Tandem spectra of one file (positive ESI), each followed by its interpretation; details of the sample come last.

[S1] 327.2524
67.0542 71 C5H7+
79.0541 37 C6H7+
81.0698 59 C6H9+
93.0698 48 C7H9+
95.0854 43 C7H11+
98.9840 33
99.0803 34 C6H11O+
107.0852 38 C8H11+
277.2156 100 C18H29O2+ (loss of CH6O2)
295.2264 95 C18H31O3+ (loss of CH4O)
-> Likely formula C19H34O4 ([M+H]+, ion C19H35O4+). Estimated probability 0.99. Eluted at 6.4 min.
Chance of each structure for C19H34O4 [M+H]+: CCCCCC(=O)CCCC(=O)CCCCCCCC(=O)OC (in silico), p=12%; other, p=88%

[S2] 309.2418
67.0542 56 C5H7+
79.0541 39 C6H7+
81.0698 58 C6H9+
93.0698 48 C7H9+
95.0853 47 C7H11+
107.0853 30 C8H11+
121.1011 64 C9H13+
135.1165 47 C10H15+
277.2159 100
309.2397 50 C19H33O3+ (precursor)
-> Level 3: related to FA 18:2;O, with +C (+12.0000 Da). (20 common, 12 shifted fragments) That gives C19H32O3 ([M+H]+). The link is tentative. Eluted at 6.4 min.

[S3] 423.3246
69.0698 20 C5H9+
81.0697 20 C6H9+
93.0697 20 C7H9+
95.0853 23 C7H11+
119.0854 19 C9H11+
121.1011 19 C9H13+
149.0959 100 C10H13O+
189.1264 19 C13H17O+
405.3106 73
423.3233 28 C29H43O2+ (precursor)
-> Composition C29H43O2+; not identified further. This ion alone may not settle the call. Estimated probability 0.94. Eluted at 6.4 min.

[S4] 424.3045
81.0697 15 C6H9+
95.0854 14 C7H11+
105.0698 12 C8H9+
107.0853 12 C8H11+
119.0851 13 C9H11+
145.1006 13 C11H13+
149.0960 33 C10H13O+
353.2470 33 C24H33O2+ (loss of H9NO3)
371.2569 100 C24H35O3+ (loss of 2 H2O + NH3)
424.3010 15 C24H42NO5+ (precursor)
-> Likely formula C24H38O5 ([M+NH4]+, ion C24H42NO5+). Estimated probability 0.95. Eluted at 6.4 min.
Chance of each structure for C24H38O5 [M+NH4]+: 3-alpha-7-beta-12-keto, CC(CCC(=O)O)C1CCC2C3C(O)CC4CC(O)CCC4(C)C3CC(=O)C12C, p=17%; other, p=83%

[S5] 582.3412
146.0598 100 C9H8NO+
174.0547 21 C10H8NO2+
192.0652 55 C10H10NO3+
355.2623 20 C24H35O2+
-> Likely formula C34H47NO7 ([M+H]+, ion C34H48NO7+). Class: Steroids and steroid derivatives. Estimated probability 0.98. Eluted at 6.4 min.
Chance of each structure for C34H47NO7 [M+H]+: CC(CCC(=O)O)C1CCC2C3C(O)CC4CC(OC(=O)CC5C(=O)Nc6ccccc65)CCC4(C)C3CC(O)C12C (in silico), p=17%; other, p=83%

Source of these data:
Sample origin: Mus musculus
Acquired on: Q Exactive
Genotype: heterozygous Baat knockout
Material: feces
Extract: 70% methanol
Project: BAAT knockout mouse metabolome
